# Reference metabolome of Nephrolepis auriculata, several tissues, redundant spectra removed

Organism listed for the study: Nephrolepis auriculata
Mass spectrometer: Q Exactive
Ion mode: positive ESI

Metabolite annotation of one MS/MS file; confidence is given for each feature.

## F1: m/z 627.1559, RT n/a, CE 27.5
strong (>30%): 319.0451 [C15H11O8+]
medium (5-30%): 71.0500 [C4H7O+] 85.0291 [C4H5O2+] 153.0185 [C7H5O4+] 273.0398 [C14H9O6+]
weak (<5%): 129.0549 [C6H9O3+] 165.0185 [C8H5O4+] 179.0338 [C9H7O4+] 195.0294 245.0443 [C13H9O5+]
Result: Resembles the [M+H]+ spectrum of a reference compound (CC1OC(OCC2OC(Oc3c(-c4cccc(O)c4O)oc4cc(O)cc(O)c4c3=O)C(O)C(O)C2O)C(O)C(O)C1O, m/z 611.1607); the precursor differs by +O. That gives C27H30O17 ([M+H]+). Reads as an extra oxygen (hydroxylated or oxidized form).

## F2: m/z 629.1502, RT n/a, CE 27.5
strong (>30%): 303.0500 [C15H11O7+] 467.0978 [C24H19O10+] 483.0925 [C24H19O11+]
medium (5-30%): 71.0500 [C4H7O+] 85.0291 [C4H5O2+] 123.0444 [C7H7O2+] 137.0235 [C7H5O3+] 139.0391 [C7H7O3+] 287.0548 407.0762 [C22H15O8+]
Result: C30H29O15+; most likely C30H28O15 as [M+H]+. No structure assigned. (p = 0.96)

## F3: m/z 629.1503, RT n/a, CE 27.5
strong (>30%): 303.0501 [C15H11O7+] 467.0977 [C24H19O10+]
medium (5-30%): 85.0291 [C4H5O2+] 95.0499 [C6H7O+] 123.0444 [C7H7O2+] 137.0234 [C7H5O3+] 287.0550 [C15H11O6+] 377.0190 407.0761 449.0874 [C24H17O9+]
Result: C30H29O15+; most likely C30H28O15 as [M+H]+. No structure assigned. (p = 0.96)

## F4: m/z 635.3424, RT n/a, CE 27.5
strong (>30%): 67.0551 [C5H7+] 79.0549 [C6H7+] 81.0342 [C5H5O+] 81.0706 [C6H9+] 91.0548 [C7H7+] 93.0705 [C7H9+] 105.0703 [C8H9+] 119.0858 [C9H11+] 211.1332 635.3424 [precursor]
Result: Level 3: related to the [M+H]+ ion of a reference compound, C=C1CCC2C(C)(COC3OC(COC(=O)CC(=O)O)C(O)C(O)C3O)CCCC2(C)C1CCC1=CCOC1=O, with +C5H8 (+68.0626 Da). That gives C34H50O11 ([M+H]+). The link is tentative.

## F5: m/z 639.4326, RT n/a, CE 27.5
strong (>30%): 100.1126 [C6H14N+] 611.4382 [C32H59N4O7+]
medium (5-30%): 58.0660 [C3H8N+] 72.0816 [C4H10N+] 86.0971 [C5H12N+] 228.1597 [C12H22NO3+] 285.2174 [C15H29N2O3+] 299.2334 [C16H31N2O3+] 327.2280 [C17H31N2O4+] 639.4332 [precursor]
Result: C33H59N4O8+; most likely C33H58N4O8 as [M+H]+. No structure assigned. Likely class: Peptidomimetics. (p = 0.99).
Possible structures for C33H58N4O8 [M+H]+ (probability): Sporidesmolide-I, CC(C)CC1N=C(O)C(C(C)C)N=C(O)C(C(C)C)OC(=O)C(CC(C)C)N(C)C(=O)C(C(C)C)N=C(O)C(C(C)C)OC1=O: 0.30 | CC(C)CC1NC(=O)C(C(C)C)NC(=O)CC(C)COC(=O)C(CC(C)C)N(C)C(=O)C(C(C)C)NC(=O)C(C(C)C)OC1=O: 0.15 | other: 0.55

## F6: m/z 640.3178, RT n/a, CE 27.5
strong (>30%): 281.1750 [C16H25O4+]
medium (5-30%): 67.0550 [C5H7+] 79.0550 [C6H7+] 81.0707 [C6H9+] 91.0548 [C7H7+] 93.0705 [C7H9+] 105.0704 [C8H9+] 107.0859 [C8H11+] 147.1169 [C11H15+] 171.1169 [C13H15+]
Result: C28H50NO15+; most likely C28H46O15 as [M+NH4]+. No structure assigned. (p = 0.95)

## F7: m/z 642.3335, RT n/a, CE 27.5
strong (>30%): 85.0291 [C4H5O2+] 95.0861 [C7H11+] 105.0188 [C3H5O4+] 109.1016 [C8H13+] 123.1172 [C9H15+] 127.0393 [C6H7O3+] 179.1798 [C13H23+] 197.1902 [C13H25O+] 231.0502 [C9H11O7+] 249.0606 [C9H13O8+]
Result: C28H52NO15+; most likely C28H48O15 as [M+NH4]+. No structure assigned. Likely class: Prenol lipids. (p = 0.99)

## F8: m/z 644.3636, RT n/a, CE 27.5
strong (>30%): 81.0706 [C6H9+] 85.0291 [C4H5O2+] 93.0704 [C7H9+] 95.0862 [C7H11+] 105.0704 [C8H9+] 107.0861 [C8H11+] 109.1017 [C8H13+] 119.0859 [C9H11+] 231.0503 [C9H11O7+] 285.2427 [C17H33O3+]
Result: C32H54NO12+; most likely C32H50O12 as [M+NH4]+. No structure assigned. (p = 0.96)

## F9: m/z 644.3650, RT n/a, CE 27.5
strong (>30%): 67.0551 [C5H7+] 79.0551 [C6H7+] 81.0706 [C6H9+] 91.0548 [C7H7+] 93.0706 [C7H9+] 95.0862 [C7H11+] 105.0703 [C8H9+] 107.0860 [C8H11+] 119.0859 [C9H11+] 231.0500 [C9H11O7+]
Result: C32H54NO12+; most likely C32H50O12 as [M+NH4]+. No structure assigned. (p = 0.97)

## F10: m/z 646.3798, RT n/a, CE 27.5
strong (>30%): 69.0343 [C4H5O+] 81.0706 [C6H9+] 85.0291 [C4H5O2+] 93.0704 [C7H9+] 95.0861 [C7H11+] 105.0703 [C8H9+] 119.0859 [C9H11+] 127.0393 [C6H7O3+] 231.0502 [C9H11O7+] 249.0609 [C9H13O8+]
Result: C32H56NO12+; most likely C32H52O12 as [M+NH4]+. No structure assigned. (p = 0.99)

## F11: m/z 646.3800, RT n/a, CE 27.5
strong (>30%): 81.0706 [C6H9+] 85.0291 [C4H5O2+] 95.0862 [C7H11+] 105.0703 [C8H9+] 107.0861 [C8H11+] 119.0860 [C9H11+] 127.0393 [C6H7O3+] 135.1171 [C10H15+] 231.0504 [C9H11O7+] 271.2422 [C20H31+]
Result: C32H56NO12+; most likely C32H52O12 as [M+NH4]+. No structure assigned. (p = 0.99)

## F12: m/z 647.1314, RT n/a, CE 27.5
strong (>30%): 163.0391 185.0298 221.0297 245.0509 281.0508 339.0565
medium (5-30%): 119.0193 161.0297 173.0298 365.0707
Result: Unknown.

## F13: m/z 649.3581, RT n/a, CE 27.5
strong (>30%): 67.0552 [C5H7+] 79.0550 [C6H7+] 81.0706 [C6H9+] 91.0549 [C7H7+] 93.0706 [C7H9+] 105.0704 [C8H9+] 129.0702 [C10H9+] 207.1383 [C13H19O2+] 281.1749 [C16H25O4+] 487.3058 [C29H43O6+]
Result: Ion formula C35H53O11+; adduct and structure open. (p = 0.94)

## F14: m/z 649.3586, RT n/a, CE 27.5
strong (>30%): 67.0551 [C5H7+] 79.0549 [C6H7+] 81.0706 [C6H9+] 91.0549 [C7H7+] 93.0705 [C7H9+] 105.0703 [C8H9+] 147.1169 [C11H15+] 171.1171 [C13H15+] 207.1382 [C13H19O2+] 281.1749 [C16H25O4+]
Result: Ion formula C35H53O11+; adduct and structure open. (p = 0.94)

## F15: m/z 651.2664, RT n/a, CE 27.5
strong (>30%): 259.1445 382.2128 426.2026 456.2134 651.2667 [precursor]
medium (5-30%): 136.0759 [C8H10NO+] 164.0710 [C9H10NO2+] 241.1336 380.1974 [C22H26N3O3+] 453.1658
Result: C32H34F3N8O4+ fits the precursor and fragments; [M+H]+ of C32H33F3N8O4. Structure not assigned.

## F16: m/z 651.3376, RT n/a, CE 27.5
strong (>30%): 67.0551 [C5H7+] 79.0550 [C6H7+] 81.0342 [C5H5O+] 81.0706 [C6H9+] 83.0499 [C5H7O+] 91.0549 [C7H7+] 93.0705 [C7H9+] 105.0704 [C8H9+] 281.1745 633.3265
Result: Ion formula C34H51O12+; adduct and structure open. (p = 0.97)

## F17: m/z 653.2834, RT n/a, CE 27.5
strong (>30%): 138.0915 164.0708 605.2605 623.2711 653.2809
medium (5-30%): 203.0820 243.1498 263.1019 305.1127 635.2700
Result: Not annotated.

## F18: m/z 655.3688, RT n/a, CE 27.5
strong (>30%): 199.0603 [C9H11O5+] 493.3162 [C28H45O7+]
medium (5-30%): 85.0291 [C4H5O2+] 181.0496 [C9H9O4+] 195.0653 [C10H11O4+] 223.0964 [C12H15O4+] 431.3166 [C27H43O4+] 447.3112 [C27H43O5+] 475.3056 [C28H43O6+] 655.3697 [precursor]
Result: Ion formula C34H55O12+; adduct and structure open. (p = 0.93)

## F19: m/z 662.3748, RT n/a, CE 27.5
strong (>30%): 67.0551 [C5H7+] 79.0550 [C6H7+] 81.0342 [C5H5O+] 81.0706 [C6H9+] 93.0705 [C7H9+] 107.0860 [C8H11+] 109.1016 [C8H13+] 135.1169 [C10H15+] 255.1592 [C14H23O4+] 465.2847 [C26H41O7+]
Result: C32H56NO13+; most likely C32H52O13 as [M+NH4]+. No structure assigned. (p = 0.90)

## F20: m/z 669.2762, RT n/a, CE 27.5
strong (>30%): 203.0815 245.0921 263.1027 305.1132 426.2023
medium (5-30%): 217.0972 235.1076 275.1390 444.2126 621.2546 [C31H32F3N8O3+]
Result: C32H36F3N8O5+ fits the precursor and fragments; [M+H]+ of C32H35F3N8O5. Structure not assigned.

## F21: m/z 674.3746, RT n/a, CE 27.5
strong (>30%): 477.2851 [C27H41O7+]
medium (5-30%): 67.0551 [C5H7+] 79.0550 [C6H7+] 81.0706 [C6H9+] 91.0549 [C7H7+] 93.0705 [C7H9+] 269.1750 [C15H25O4+] 283.1542 [C15H23O5+] 459.2747 495.2952
Result: C33H56NO13+; most likely C33H52O13 as [M+NH4]+. No structure assigned. (p = 0.95)

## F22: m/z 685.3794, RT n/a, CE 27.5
strong (>30%): 61.0293 [C2H5O2+] 67.0551 [C5H7+] 69.0343 [C4H5O+] 79.0550 [C6H7+] 81.0706 [C6H9+] 85.0291 [C4H5O2+] 91.0396 [C3H7O3+] 91.0548 [C7H7+] 97.0290 [C5H5O2+] 105.0704 [C8H9+]
Result: Ion formula C35H57O13+; adduct and structure open. (p = 0.93)

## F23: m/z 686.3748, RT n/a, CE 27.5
strong (>30%): 79.0550 [C6H7+] 93.0705 [C7H9+] 281.1749 [C16H25O4+] 283.1541 [C15H23O5+] 489.2848 [C28H41O7+]
medium (5-30%): 67.0551 [C5H7+] 81.0707 [C6H9+] 91.0548 [C7H7+] 105.0704 [C8H9+] 147.1168 [C11H15+]
Result: C34H56NO13+; most likely C34H52O13 as [M+NH4]+. No structure assigned. (p = 0.91)

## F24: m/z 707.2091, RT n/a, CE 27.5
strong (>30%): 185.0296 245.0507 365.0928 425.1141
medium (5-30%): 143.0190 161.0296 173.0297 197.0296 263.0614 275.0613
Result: Unassigned.

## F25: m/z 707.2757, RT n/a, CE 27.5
strong (>30%): 69.0343 [C4H5O+] 81.0342 [C5H5O+] 85.0291 [C4H5O2+] 97.0291 [C5H5O2+] 99.0810 [C6H11O+] 109.0289 [C6H5O2+] 127.0393 [C6H7O3+] 193.1591 [C13H21O+] 211.1694 [C13H23O2+]
medium (5-30%): 105.0187 [C3H5O4+]
Result: Best formula C31H46O18 as [M+H]+; not identified further.

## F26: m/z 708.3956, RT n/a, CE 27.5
strong (>30%): 67.0551 [C5H7+] 79.0550 [C6H7+] 91.0549 [C7H7+] 93.0705 [C7H9+] 105.0703 [C8H9+] 117.0702 [C9H9+] 119.0858 [C9H11+] 129.0701 [C10H9+] 281.1751 [C16H25O4+] 511.3056 [C31H43O6+]
Result: C37H58NO12+; most likely C37H54O12 as [M+NH4]+. No structure assigned. (p = 0.91)

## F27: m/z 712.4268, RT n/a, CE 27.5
strong (>30%): 67.0551 [C5H7+] 79.0550 [C6H7+] 81.0706 [C6H9+] 91.0549 [C7H7+] 93.0705 [C7H9+] 117.0703 [C9H9+] 135.0806 [C9H11O+] 255.1230 [C13H19O5+] 335.2582 [C21H35O3+] 515.3374 [C31H47O6+]
Result: C37H62NO12+; most likely C37H58O12 as [M+NH4]+. No structure assigned. (p = 0.94)

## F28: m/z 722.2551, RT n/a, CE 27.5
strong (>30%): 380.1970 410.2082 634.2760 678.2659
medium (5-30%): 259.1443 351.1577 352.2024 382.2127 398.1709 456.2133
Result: Unknown.

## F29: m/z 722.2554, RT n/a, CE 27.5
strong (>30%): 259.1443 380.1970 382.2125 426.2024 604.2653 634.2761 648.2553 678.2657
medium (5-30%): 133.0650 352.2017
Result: No annotation.

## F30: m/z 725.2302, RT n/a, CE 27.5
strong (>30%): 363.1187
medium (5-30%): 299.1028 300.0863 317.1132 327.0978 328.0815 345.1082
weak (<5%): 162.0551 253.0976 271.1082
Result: Not annotated.

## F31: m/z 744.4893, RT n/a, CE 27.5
strong (>30%): 283.1541 [C15H23O5+] 339.2897 [C21H39O3+] 547.4001 [C33H55O6+]
medium (5-30%): 55.0551 [C4H7+] 67.0551 [C5H7+] 69.0707 [C5H9+] 81.0706 [C6H9+] 83.0863 [C6H11+] 93.0705 [C7H9+] 95.0861 [C7H11+]
Result: C39H70NO12+; most likely C39H66O12 as [M+NH4]+. No structure assigned. (p = 0.93)

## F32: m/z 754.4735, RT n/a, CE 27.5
strong (>30%): 79.0550 [C6H7+] 81.0706 [C6H9+] 91.0548 [C7H7+] 93.0705 [C7H9+] 105.0704 [C8H9+] 119.0860 [C9H11+] 147.1169 [C11H15+] 259.2057 [C18H27O+] 281.1747 [C16H25O4+] 539.3738
Result: Level 4: C40H68NO12+.

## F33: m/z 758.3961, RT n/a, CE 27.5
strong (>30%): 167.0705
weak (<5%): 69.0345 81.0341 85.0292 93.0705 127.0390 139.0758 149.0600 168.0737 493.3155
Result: Not annotated.

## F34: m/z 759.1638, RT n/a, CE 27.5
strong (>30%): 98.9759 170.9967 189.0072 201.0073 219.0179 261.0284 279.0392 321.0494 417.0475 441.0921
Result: No confident match or formula.

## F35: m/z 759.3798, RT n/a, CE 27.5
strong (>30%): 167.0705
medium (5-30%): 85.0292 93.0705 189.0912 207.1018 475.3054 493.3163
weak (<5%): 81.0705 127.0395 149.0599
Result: Unknown.

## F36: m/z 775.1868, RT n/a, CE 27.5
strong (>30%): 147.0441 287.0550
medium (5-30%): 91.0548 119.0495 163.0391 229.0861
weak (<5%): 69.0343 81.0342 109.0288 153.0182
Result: No confident match or formula.

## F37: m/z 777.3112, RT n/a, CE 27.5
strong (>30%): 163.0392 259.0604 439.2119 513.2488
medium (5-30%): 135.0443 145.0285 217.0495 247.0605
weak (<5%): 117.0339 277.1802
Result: No annotation.

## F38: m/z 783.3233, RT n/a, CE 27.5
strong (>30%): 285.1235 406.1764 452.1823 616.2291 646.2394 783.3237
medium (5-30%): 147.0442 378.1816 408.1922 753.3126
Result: Not annotated.
